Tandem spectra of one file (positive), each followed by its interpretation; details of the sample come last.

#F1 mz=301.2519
301.2521 / 999 C21H33O+ (precursor), 283.2412 / 890 C21H31+ (loss of H2O), 187.1482 / 291 C14H19+ (loss of C7H14O), 95.0855 / 235 C7H11+, 175.1476 / 234 C13H19+ (loss of C8H14O), 189.1635 / 150 C14H21+ (loss of C7H12O), 229.1951 / 132 C17H25+ (loss of C4H8O), 135.1167 / 131 C10H15+ (loss of C11H18O)
159.1169 / 131 C12H15+ (loss of C9H18O), 173.1321 / 120 C13H17+ (loss of C8H16O), 107.0855 / 116 C8H11+ (loss of C13H22O), 145.1015 / 108 C11H13+ (loss of C10H20O), 201.1631 / 106 C15H21+ (loss of C6H12O), 119.0853 / 100 C9H11+ (loss of C12H22O), 147.1164 / 97 C11H15+ (loss of C10H18O), 121.1012 / 89 C9H13+ (loss of C12H20O)
133.1012 / 87 C10H13+ (loss of C11H20O), 149.1320 / 85 C11H17+ (loss of C10H16O), 284.2446 / 78, 67.0546 / 76 C5H7+, 105.0699 / 70 C8H9+ (loss of C13H24O), 109.1006 / 66 C8H13+ (loss of C13H20O), 209.2168 / 64, 187.1057 / 63
78.0357 / 56, 69.9457 / 52, 76.9006 / 49
Annotation: Ion formula C21H33O+; adduct and structure open. Confidence 0.99. Elutes at 4.1 min.
Ranked candidates: C=CC1CCC2C3CCC4CC(=O)CCC4(C)C3CCC12C as [M+H]+, p=13%; CC=C1CCC2C3CCC4CC(=O)CCC4(C)C3CC(C)C12 as [M+H]+, p=10%; 3alpha-hydroxy-5alpha-pregnan-20-one, CC(=O)C1CCC2C3CCC4CC(O)CCC4(C)C3CCC12C as [M+H-H2O]+, p=10%; CC12CCC(O)CC1=CCC1C2CCC2(C)C1CCC21CC1 as [M+H]+, p=5%; none of these, p=62%

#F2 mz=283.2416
283.2414 / 999 C21H31+ (precursor), 173.1330 / 126 C13H17+ (loss of C8H14), 201.1639 / 116 C15H21+ (loss of C6H10), 159.1168 / 106 C12H15+ (loss of C9H16), 149.1321 / 89 C11H17+ (loss of C10H14), 187.1477 / 85 C14H19+ (loss of C7H12), 95.0854 / 81 C7H11+ (loss of C14H20), 147.1166 / 70 C11H15+ (loss of C10H16)
213.1633 / 63 C16H21+ (loss of C5H10), 81.0700 / 60 C6H9+, 133.1011 / 57 C10H13+ (loss of C11H18), 175.1480 / 56 C13H19+ (loss of C8H12), 161.1321 / 56 C12H17+ (loss of C9H14), 109.1011 / 36 C8H13+ (loss of C13H18), 135.1164 / 36 C10H15+ (loss of C11H16), 121.1009 / 34 C9H13+ (loss of C12H18)
119.0854 / 33 C9H11+ (loss of C12H20), 227.1789 / 32 C17H23+ (loss of C4H8), 105.0697 / 27 C8H9+ (loss of C13H22), 93.0696 / 27 C7H9+ (loss of C14H22), 145.1011 / 25 C11H13+ (loss of C10H18), 67.0545 / 23 C5H7+, 107.0856 / 23 C8H11+ (loss of C13H20), 189.1640 / 21 C14H21+ (loss of C7H10)
83.0853 / 21 C6H11+, 276.3281 / 17, 89.0908 / 13, 63.0760 / 12
Annotation: Ion formula C21H31+; adduct and structure open. Confidence 0.95. Elutes at 4.1 min.
Ranked candidates for C21H34O2 [M+H-2H2O]+: C=CC1CCC2C3C(O)CC4CC(O)CCC4(C)C3CCC12C, p=16%; C=CC1CCC2C3CCC4CC(O)CCC4(C)C3CC(O)C12C, p=9%; none of these, p=75%

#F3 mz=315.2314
315.2316 / 999 C21H31O2+ (precursor), 297.2205 / 963 C21H29O+ (loss of H2O), 279.2108 / 316 C21H27+ (loss of 2 H2O), 145.1010 / 285 C11H13+ (loss of C10H18O2), 159.1170 / 278 C12H15+ (loss of C9H16O2), 173.1326 / 258 C13H17+ (loss of C8H14O2), 95.0856 / 217 C7H11+, 147.1166 / 202 C11H15+ (loss of C10H16O2)
107.0854 / 160 C8H11+, 133.1008 / 158 C10H13+ (loss of C11H18O2), 157.1007 / 150 C12H13+ (loss of C9H18O2), 185.1323 / 136 C14H17+ (loss of C7H14O2), 131.0854 / 135 C10H11+ (loss of C11H20O2), 119.0853 / 135 C9H11+ (loss of C12H20O2), 253.1949 / 125 C19H25+ (loss of C2H6O2), 298.2240 / 120
161.1323 / 119 C12H17+ (loss of C9H14O2), 183.1164 / 119 C14H15+ (loss of C7H16O2), 171.1169 / 106 C13H15+ (loss of C8H16O2), 81.0699 / 103 C6H9+, 197.1323 / 103 C15H17+ (loss of C6H14O2), 105.0700 / 101 C8H9+, 121.1012 / 99 C9H13+ (loss of C12H18O2), 203.1429 / 97 C14H19O+ (loss of C7H12O)
85.0648 / 97 C5H9O+, 223.1475 / 93, 255.2101 / 92 C19H27+ (loss of C2H4O2), 191.1424 / 85 C13H19O+ (loss of C8H12O), 189.1275 / 84 C13H17O+ (loss of C8H14O), 143.0855 / 83 C11H11+ (loss of C10H20O2), 215.1429 / 82 C15H19O+ (loss of C6H12O), 93.0696 / 79 C7H9+
199.1475 / 79 C15H19+ (loss of C6H12O2), 213.1641 / 75 C16H21+ (loss of C5H10O2), 109.1014 / 72 C8H13+, 163.1118 / 46 C11H15O+ (loss of C10H16O)
Annotation: Ion formula C21H31O2+; adduct and structure open. Confidence 1.00. Elutes at 4.0 min.

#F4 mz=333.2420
333.2418 / 999 C21H33O3+ (precursor), 315.2310 / 173 C21H31O2+ (loss of H2O), 147.1169 / 166 C11H15+ (loss of C10H18O3), 107.0855 / 157 C8H11+, 135.1168 / 156 C10H15+ (loss of C11H18O3), 297.2197 / 144, 81.0701 / 118 C6H9+, 159.1168 / 116 C12H15+ (loss of C9H18O3)
161.1323 / 110 C12H17+ (loss of C9H16O3), 269.2257 / 108 C20H29+ (loss of CH2O2 + H2O), 121.1011 / 106 C9H13+, 133.1012 / 99 C10H13+, 145.1010 / 94 C11H13+ (loss of C10H20O3), 149.1320 / 79 C11H17+ (loss of C10H16O3), 119.0853 / 76 C9H11+, 93.0698 / 74 C7H9+
171.1164 / 72 C13H15+ (loss of C8H18O3), 95.0853 / 71 C7H11+, 105.0697 / 65 C8H9+, 175.1478 / 65 C13H19+ (loss of C8H14O3), 131.0854 / 64 C10H11+, 213.1636 / 58 C16H21+ (loss of C5H12O3), 187.1475 / 56 C14H19+ (loss of C7H14O3), 279.2101 / 56 C21H27+ (loss of 3 H2O)
67.0546 / 56 C5H7+, 285.2204 / 34 C20H29O+ (loss of CH4O2), 315.1956 / 34, 109.1012 / 33 C8H13+, 239.1790 / 30 C18H23+ (loss of C3H10O3), 157.1011 / 29 C12H13+ (loss of C9H20O3), 189.1275 / 29 C13H17O+ (loss of C8H16O2), 287.2365 / 27 C20H31O+ (loss of CH2O2)
91.0547 / 26 C7H7+, 173.1325 / 26 C13H17+ (loss of C8H16O3), 267.2101 / 24 C20H27+ (loss of CH6O3), 79.0542 / 24 C6H7+
Annotation: C21H33O3+; most likely C21H32O3 as [M+H]+. No structure assigned. Confidence 0.92. Elutes at 4.0 min.
Ranked candidates for C21H32O3 [M+H]+: CC12CCC(O)CC1CCC1C2CCC2(C)C(=CC=O)CCC12O, p=9%; CC12CCC3C(CCC4CC(O)CCC43C)C1CC=C2C(=O)CO (in silico), p=7%; CC(=O)C1=CC(O)C2C3CCC4CC(O)CCC4(C)C3CCC12C, p=6%; Alfaxalone, CC(=O)C1CCC2C3CCC4CC(O)CCC4(C)C3C(=O)CC12C, p=6%; CC(=O)C12OC1CC1C3CCC4CC(O)CCC4(C)C3CCC12C, p=3%; none of these, p=69%

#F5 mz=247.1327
229.1221 / 999 C15H17O2+ (loss of H2O), 187.1116 / 879 C13H15O+ (loss of C2H4O2), 201.1268 / 658 C14H17O+ (loss of CH2O2), 247.1324 / 581 C15H19O3+ (precursor), 99.0439 / 545 C5H7O2+ (loss of C10H12O), 185.0960 / 428 C13H13O+ (loss of C2H6O2), 145.0649 / 403 C10H9O+ (loss of C5H10O2), 159.1167 / 368 C12H15+ (loss of C3H4O3)
119.0855 / 242 C9H11+ (loss of C6H8O3), 101.0597 / 232 C5H9O2+ (loss of C10H10O), 211.1116 / 217 C15H15O+ (loss of 2 H2O), 183.1166 / 213 C14H15+ (loss of CH2O2 + H2O), 133.0647 / 191 C9H9O+ (loss of C6H10O2), 159.0806 / 153 C11H11O+ (loss of C4H8O2), 149.0597 / 153 C9H9O2+ (loss of C6H10O), 131.0855 / 147 C10H11+ (loss of C5H8O3)
173.0960 / 143 C12H13O+ (loss of C3H6O2), 105.0698 / 137 C8H9+ (loss of C7H10O3), 172.0881 / 136 C12H12O+•, 169.1015 / 82 C13H13+ (loss of C2H6O3), 145.1009 / 75 C11H13+ (loss of C4H6O3), 121.0646 / 73 C8H9O+ (loss of C7H10O2), 173.1316 / 70 C13H17+ (loss of C2H2O3), 117.0695 / 66 C9H9+ (loss of C6H10O3)
81.0698 / 62 C6H9+ (loss of C9H10O3), 188.1141 / 61, 71.0495 / 61 C4H7O+ (loss of C11H12O2), 109.0642 / 57 C7H9O+ (loss of C8H10O2), 119.0487 / 54 C8H7O+ (loss of C7H12O2), 230.1247 / 48, 147.0803 / 45 C10H11O+ (loss of C5H8O2), 93.0698 / 45 C7H9+ (loss of C8H10O3)
157.1001 / 42 C12H13+ (loss of C3H6O3), 67.0546 / 39, 127.0751 / 39, 137.0595 / 39
Annotation: Ion formula C15H19O3+; adduct and structure open. Confidence 1.00. Elutes at 4.0 min.

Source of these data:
Sample origin: Rattus
Acquired on: Q Exactive
Preparation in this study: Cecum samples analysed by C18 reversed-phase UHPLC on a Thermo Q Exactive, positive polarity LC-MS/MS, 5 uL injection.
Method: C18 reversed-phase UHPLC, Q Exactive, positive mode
Material: cecum
Dataset: SEED - Rat Cecum
Tags: SEED, CMI, rat, cecum
Repository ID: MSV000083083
